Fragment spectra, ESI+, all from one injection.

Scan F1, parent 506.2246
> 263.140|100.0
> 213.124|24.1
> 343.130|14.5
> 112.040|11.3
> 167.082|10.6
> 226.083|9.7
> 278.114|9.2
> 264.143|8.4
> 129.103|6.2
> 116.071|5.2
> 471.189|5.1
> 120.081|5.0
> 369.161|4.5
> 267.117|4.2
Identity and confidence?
C23H32N5O8+; most likely C23H31N5O8 as [M+H]+. No structure assigned. RT 167 s.
Structure candidates for C23H31N5O8 [M+H]+, most likely first: CC(=O)NC(CO)C(=O)NC(CC(N)=O)C(=O)N1CCCC1C(=O)NC(Cc1ccccc1)C(=O)O (in silico), p=16%; none of these, p=84%
Peak formulas, by exact mass: 471.189: C23H27N4O7+ loss of H2O + NH3; 343.130: C18H19N2O5+ loss of C5H13N3O3; 278.114: C13H16N3O4+; 263.140: C14H19N2O3+; 226.083: C9H12N3O4+; 213.124: C10H17N2O3+; 167.082: C8H11N2O2+; 129.103: C6H13N2O+; 120.081: C8H10N+; 116.071: C5H10NO2+; 112.040: C5H6NO2+

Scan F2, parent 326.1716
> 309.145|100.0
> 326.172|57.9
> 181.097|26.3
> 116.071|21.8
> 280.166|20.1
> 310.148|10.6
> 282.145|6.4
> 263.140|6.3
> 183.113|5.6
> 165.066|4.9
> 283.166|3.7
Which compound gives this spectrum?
Ion formula C15H24N3O5+; adduct and structure open. RT 173 s.
Peak formulas, by exact mass: 326.172: precursor; 309.145: C15H21N2O5+ loss of NH3; 282.145: C13H20N3O4+ loss of C2H4O; 280.166: C14H22N3O3+ loss of CH2O2; 263.140: C14H19N2O3+ loss of CH5NO2; 183.113: C9H15N2O2+ loss of C6H9NO3; 181.097: C9H13N2O2+ loss of C6H11NO3; 165.066: C8H9N2O2+ loss of C7H15NO3; 116.071: C5H10NO2+

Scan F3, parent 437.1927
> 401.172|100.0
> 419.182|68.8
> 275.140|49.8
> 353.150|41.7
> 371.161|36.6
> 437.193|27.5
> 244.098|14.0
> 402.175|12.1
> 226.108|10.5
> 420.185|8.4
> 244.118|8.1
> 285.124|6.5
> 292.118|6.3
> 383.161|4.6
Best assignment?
C21H29N2O8+; most likely C21H28N2O8 as [M+H]+. No structure assigned. RT 174 s.
Peak formulas, by exact mass: 437.193: precursor; 419.182: C21H27N2O7+ loss of H2O; 401.172: C21H25N2O6+ loss of 2 H2O; 383.161: C21H23N2O5+ loss of 3 H2O; 371.161: C20H23N2O5+ loss of CH6O3; 353.150: C20H21N2O4+ loss of CH8O4; 292.118: C15H18NO5+ loss of C6H11NO3; 285.124: C16H17N2O3+ loss of C5H12O5; 275.140: C15H19N2O3+ loss of C6H10O5; 244.118: C11H18NO5+ loss of C10H11NO3; 244.098: C14H14NO3+ loss of C7H15NO5; 226.108: C11H16NO4+

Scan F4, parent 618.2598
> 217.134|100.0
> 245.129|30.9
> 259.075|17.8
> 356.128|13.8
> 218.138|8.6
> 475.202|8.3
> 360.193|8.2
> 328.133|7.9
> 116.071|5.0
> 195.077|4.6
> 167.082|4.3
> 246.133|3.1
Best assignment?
C29H40N5O8S+; most likely C29H39N5O8S as [M+H]+. No structure assigned. Class: Polypeptides. RT 178 s.
Structure candidates for C29H39N5O8S [M+H]+, most likely first: CS(=O)CCC(NC(=O)C1CCC(=O)N1)C(=O)N1CCCC1C(=O)NC(Cc1ccccc1)C(=O)N1CCCC1C(=O)O (in silico), p=14%; none of these, p=86%
Peak formulas, by exact mass: 475.202: C23H31N4O5S+ loss of C6H9NO3; 356.128: C15H22N3O5S+; 245.129: C14H17N2O2+; 217.134: C13H17N2O+; 195.077: C9H11N2O3+; 167.082: C8H11N2O2+; 116.071: C5H10NO2+

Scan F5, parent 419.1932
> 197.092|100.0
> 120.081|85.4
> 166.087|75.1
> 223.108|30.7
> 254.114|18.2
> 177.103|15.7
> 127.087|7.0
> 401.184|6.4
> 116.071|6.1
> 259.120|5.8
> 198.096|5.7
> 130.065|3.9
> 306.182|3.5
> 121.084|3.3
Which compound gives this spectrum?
C20H27N4O6+; most likely C20H26N4O6 as [M+H]+. No structure assigned. RT 181 s.
Peak formulas, by exact mass: 401.184: C20H25N4O5+ loss of H2O; 259.120: C13H15N4O2+ loss of C7H12O4; 254.114: C11H16N3O4+ loss of C9H11NO2; 223.108: C11H15N2O3+ loss of C9H12N2O3; 197.092: C9H13N2O3+; 177.103: C10H13N2O+; 166.087: C9H12NO2+; 127.087: C6H11N2O+; 120.081: C8H10N+; 116.071: C5H10NO2+

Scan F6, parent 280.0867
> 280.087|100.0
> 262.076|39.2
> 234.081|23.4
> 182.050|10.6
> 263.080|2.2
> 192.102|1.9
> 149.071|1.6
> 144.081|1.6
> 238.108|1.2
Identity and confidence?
C11H14N5O2S+; most likely C11H13N5O2S as [M+H]+. No structure assigned. Class: Imidazopyrimidines. RT 188 s.
Structure candidates for C11H13N5O2S [M+H]+, most likely first: CSc1nc(NCC=C(C)C(=O)O)c2[nH]cnc2n1 (in silico), p=22%; none of these, p=78%
Peak formulas, by exact mass: 280.087: precursor; 262.076: C11H12N5OS+ loss of H2O; 234.081: C10H12N5S+ loss of CH2O2; 182.050: C6H8N5S+ loss of C5H6O2; 149.071: C8H9N2O+ loss of C3H5N3OS

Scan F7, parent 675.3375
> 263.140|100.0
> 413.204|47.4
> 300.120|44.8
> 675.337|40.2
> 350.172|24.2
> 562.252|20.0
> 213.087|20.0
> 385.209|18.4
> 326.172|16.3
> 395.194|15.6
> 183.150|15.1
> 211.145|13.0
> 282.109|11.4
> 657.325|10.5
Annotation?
C32H47N6O10+; most likely C32H46N6O10 as [M+H]+. No structure assigned. Class: Peptidomimetics. RT 188 s.
Peak formulas, by exact mass: 675.337: precursor; 657.325: C32H45N6O9+ loss of H2O; 413.204: C18H29N4O7+; 395.194: C18H27N4O6+; 385.209: C17H29N4O6+; 350.172: C17H24N3O5+; 326.172: C15H24N3O5+; 300.120: C12H18N3O6+; 282.109: C12H16N3O5+; 263.140: C14H19N2O3+; 211.145: C11H19N2O2+; 183.150: C10H19N2O+

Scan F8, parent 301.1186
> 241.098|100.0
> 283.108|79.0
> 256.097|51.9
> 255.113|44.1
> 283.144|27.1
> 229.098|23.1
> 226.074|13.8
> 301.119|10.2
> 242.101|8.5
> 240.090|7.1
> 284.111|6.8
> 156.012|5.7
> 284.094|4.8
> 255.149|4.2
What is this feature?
C16H17N2O4+; most likely C16H16N2O4 as [M+H]+. No structure assigned. RT 188 s.
Structure candidates for C16H16N2O4 [M+H]+, most likely first: C=CC1=C(C)C(=CC2=NC(=O)C(CCC(=O)O)=C2C)NC1=O, p=12%; none of these, p=88%
Peak formulas, by exact mass: 301.119: precursor; 283.108: C16H15N2O3+ loss of H2O; 256.097: C15H14NO3+ loss of CH3NO; 255.113: C15H15N2O2+ loss of CH2O2; 241.098: C14H13N2O2+ loss of C2H4O2; 229.098: C13H13N2O2+ loss of C3H4O2; 226.074: C13H10N2O2+•

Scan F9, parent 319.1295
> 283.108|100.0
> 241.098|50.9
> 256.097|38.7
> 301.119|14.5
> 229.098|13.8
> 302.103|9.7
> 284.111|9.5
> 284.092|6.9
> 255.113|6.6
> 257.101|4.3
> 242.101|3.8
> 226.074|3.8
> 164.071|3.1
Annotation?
C16H19N2O5+; most likely C16H18N2O5 as [M+H]+. No structure assigned. RT 189 s.
Structure candidates for C16H18N2O5 [M+H]+, most likely first: C=CC1=C(C)C(=O)NC1(O)C=C1NC(=O)C(CCC(=O)O)=C1C, p=19%; C=CC1=C(C)C(=O)NC1=CC1(O)NC(=O)C(CCC(=O)O)=C1C, p=8%; C=CC1=C(C)C(O)(C=C2NC(=O)C(CCC(=O)O)=C2C)NC1=O, p=6%; none of these, p=67%
Peak formulas, by exact mass: 302.103: C16H16NO5+ loss of NH3; 301.119: C16H17N2O4+ loss of H2O; 284.092: C16H14NO4+ loss of H2O + NH3; 283.108: C16H15N2O3+ loss of 2 H2O; 256.097: C15H14NO3+ loss of CH5NO2; 255.113: C15H15N2O2+ loss of CH2O2 + H2O; 241.098: C14H13N2O2+ loss of C2H6O3; 229.098: C13H13N2O2+ loss of C3H6O3

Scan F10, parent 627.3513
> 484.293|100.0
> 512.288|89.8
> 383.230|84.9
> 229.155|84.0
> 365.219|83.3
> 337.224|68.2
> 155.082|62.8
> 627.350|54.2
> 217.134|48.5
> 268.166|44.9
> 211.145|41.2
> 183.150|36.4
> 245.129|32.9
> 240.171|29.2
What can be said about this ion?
C32H47N6O7+; most likely C32H46N6O7 as [M+H]+. No structure assigned. Class: Polypeptides. RT 201 s.
Structure candidates for C32H46N6O7 [M+H]+, most likely first: Isoleucine, L-prolyl-phenylalanyl-prolylglycyl-prolyl-, CCC(C)C(NC(=O)C1CCCN1C(=O)CNC(=O)C1CCCN1C(=O)C(Cc1ccccc1)NC(=O)C1CCCN1)C(=O)O, p=12%; CC(C)CC(NC(=O)C1CCCN1C(=O)CNC(=O)C1CCCN1C(=O)C(N)Cc1ccccc1)C(=O)N1CCCC1C(=O)O (in silico), p=3%; none of these, p=85%
Peak formulas, by exact mass: 627.350: precursor; 512.288: C27H38N5O5+ loss of C5H9NO2; 484.293: C26H38N5O4+ loss of C6H9NO3; 383.230: C18H31N4O5+; 365.219: C18H29N4O4+; 337.224: C17H29N4O3+; 268.166: C13H22N3O3+; 245.129: C14H17N2O2+; 240.171: C12H22N3O2+; 229.155: C11H21N2O3+; 217.134: C13H17N2O+; 211.145: C11H19N2O2+; 183.150: C10H19N2O+; 155.082: C7H11N2O2+

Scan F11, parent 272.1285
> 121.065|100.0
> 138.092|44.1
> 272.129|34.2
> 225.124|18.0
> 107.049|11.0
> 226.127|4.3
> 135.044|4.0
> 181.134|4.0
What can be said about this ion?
Ion formula probably C16H18NO3+. RT 224 s.
Structure candidates for C16H17NO3 [M+H]+, most likely first: 2-(4-hydroxyphenyl)-N-[2-(4-hydroxyphenyl)ethyl]acetamide, O=C(Cc1ccc(O)cc1)NCCc1ccc(O)cc1 (in silico), p=6%; N-[2-(4-hydroxyphenyl)ethyl]-2-phenoxyacetamide, O=C(COc1ccccc1)NCCc1ccc(O)cc1, p=4%; none of these, p=90%
Peak formulas, by exact mass: 272.129: precursor; 138.092: C8H12NO+ loss of C8H6O2; 121.065: C8H9O+ loss of C8H9NO2; 107.049: C7H7O+ loss of C9H11NO2

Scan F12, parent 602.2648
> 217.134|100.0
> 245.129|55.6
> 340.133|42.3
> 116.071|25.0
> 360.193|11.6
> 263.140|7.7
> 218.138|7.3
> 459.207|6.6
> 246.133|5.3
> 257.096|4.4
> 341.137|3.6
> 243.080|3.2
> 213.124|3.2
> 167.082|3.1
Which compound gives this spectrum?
C29H40N5O7S+; most likely C29H39N5O7S as [M+H]+. No structure assigned. RT 228 s.
Structure candidates for C29H39N5O7S [M+H]+, most likely first: CSCCC(NC(=O)C1CCC(=O)N1)C(=O)N1CCCC1C(=O)NC(Cc1ccccc1)C(=O)N1CCCC1C(=O)O (in silico), p=22%; none of these, p=78%
Peak formulas, by exact mass: 459.207: C23H31N4O4S+ loss of C6H9NO3; 340.133: C15H22N3O4S+; 263.140: C14H19N2O3+; 245.129: C14H17N2O2+; 217.134: C13H17N2O+; 116.071: C5H10NO2+

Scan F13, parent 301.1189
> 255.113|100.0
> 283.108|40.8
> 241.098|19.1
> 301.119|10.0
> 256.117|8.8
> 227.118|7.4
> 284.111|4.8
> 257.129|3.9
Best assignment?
C16H17N2O4+; most likely C16H16N2O4 as [M+H]+. No structure assigned. RT 229 s.
Structure candidates for C16H16N2O4 [M+H]+, most likely first: C=CC1=C(C)C(=CC2=C(C)C(=CCC(=O)O)C(=O)N2)NC1=O (in silico), p=5%; C=CC1=C(C)C(=O)NC1=CC1=C(C)C(=CCC(=O)O)C(=O)N1 (in silico), p=5%; none of these, p=90%
Peak formulas, by exact mass: 301.119: precursor; 283.108: C16H15N2O3+ loss of H2O; 255.113: C15H15N2O2+ loss of CH2O2; 241.098: C14H13N2O2+ loss of C2H4O2; 227.118: C14H15N2O+ loss of C2H2O3

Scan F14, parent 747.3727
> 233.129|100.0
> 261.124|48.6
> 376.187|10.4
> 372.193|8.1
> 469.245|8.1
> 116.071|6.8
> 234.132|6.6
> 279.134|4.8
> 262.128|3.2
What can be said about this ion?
C39H51N6O9+; most likely C39H50N6O9 as [M+H]+. No structure assigned. Class: Polypeptides. RT 255 s.
Peak formulas, by exact mass: 376.187: C19H26N3O5+; 372.193: C20H26N3O4+; 261.124: C14H17N2O3+; 233.129: C13H17N2O2+; 116.071: C5H10NO2+

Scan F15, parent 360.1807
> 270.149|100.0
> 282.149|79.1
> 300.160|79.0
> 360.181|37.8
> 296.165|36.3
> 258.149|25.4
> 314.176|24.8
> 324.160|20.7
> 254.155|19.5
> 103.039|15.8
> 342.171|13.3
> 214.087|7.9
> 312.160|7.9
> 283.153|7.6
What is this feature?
C20H26NO5+; most likely C20H25NO5 as [M+H]+. No structure assigned. RT 300 s.
Peak formulas, by exact mass: 360.181: precursor; 342.171: C20H24NO4+ loss of H2O; 324.160: C20H22NO3+ loss of 2 H2O; 314.176: C19H24NO3+ loss of CH2O2; 312.160: C19H22NO3+ loss of CH4O2; 300.160: C18H22NO3+ loss of C2H4O2; 296.165: C19H22NO2+ loss of CH2O2 + H2O; 282.149: C18H20NO2+ loss of C2H6O3; 270.149: C17H20NO2+ loss of C3H6O3; 258.149: C16H20NO2+ loss of C4H6O3; 254.155: C17H20NO+ loss of C3H6O4; 214.087: C13H12NO2+ loss of C7H14O3; 103.039: C4H7O3+

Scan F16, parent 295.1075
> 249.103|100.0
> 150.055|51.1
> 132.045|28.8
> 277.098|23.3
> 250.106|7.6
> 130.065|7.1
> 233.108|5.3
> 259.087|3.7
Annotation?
C17H15N2O3+; most likely C17H14N2O3 as [M+H]+. No structure assigned. RT 324 s.
Structure candidates for C17H14N2O3 [M+H]+, most likely first: O=C(O)c1ccccc1NCC(=O)c1c[nH]c2ccccc12 (in silico), p=13%; none of these, p=87%
Peak formulas, by exact mass: 277.098: C17H13N2O2+ loss of H2O; 249.103: C16H13N2O+ loss of CH2O2; 233.108: C16H13N2+ loss of CH2O3; 150.055: C8H8NO2+ loss of C9H7NO; 132.045: C8H6NO+ loss of C9H9NO2; 130.065: C9H8N+ loss of C8H7NO3

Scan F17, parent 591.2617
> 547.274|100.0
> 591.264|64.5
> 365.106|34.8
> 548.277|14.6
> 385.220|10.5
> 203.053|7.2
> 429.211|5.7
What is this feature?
C25H44NaO14+; most likely C25H44O14 as [M+Na]+. No structure assigned. This ion alone may not settle the call. RT 337 s.
Peak formulas, by exact mass: 591.264: precursor; 547.274: C24H44NaO12+ loss of CO2; 429.211: C19H34NaO9+ loss of C6H10O5; 203.053: C6H12NaO6+

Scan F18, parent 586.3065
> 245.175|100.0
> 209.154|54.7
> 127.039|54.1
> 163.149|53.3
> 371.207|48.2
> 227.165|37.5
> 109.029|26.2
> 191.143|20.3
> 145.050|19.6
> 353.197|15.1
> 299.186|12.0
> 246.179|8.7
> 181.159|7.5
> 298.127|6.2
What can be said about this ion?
C25H48NO14+; most likely C25H44O14 as [M+NH4]+. No structure assigned. RT 341 s.
Peak formulas, by exact mass: 299.186: C16H27O5+; 298.127: C14H20NO6+; 245.175: C13H25O4+; 227.165: C13H23O3+; 209.154: C13H21O2+; 191.143: C13H19O+; 181.159: C12H21O+; 163.149: C12H19+; 145.050: C6H9O4+; 127.039: C6H7O3+; 109.029: C6H5O2+

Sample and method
Source: Streptomyces sp.
Instrument: Q Exactive
Time: 14 days
Extract: methanol
Method: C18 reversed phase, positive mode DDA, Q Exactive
Medium: ISP-2 agar
Material: culture extract
Dataset: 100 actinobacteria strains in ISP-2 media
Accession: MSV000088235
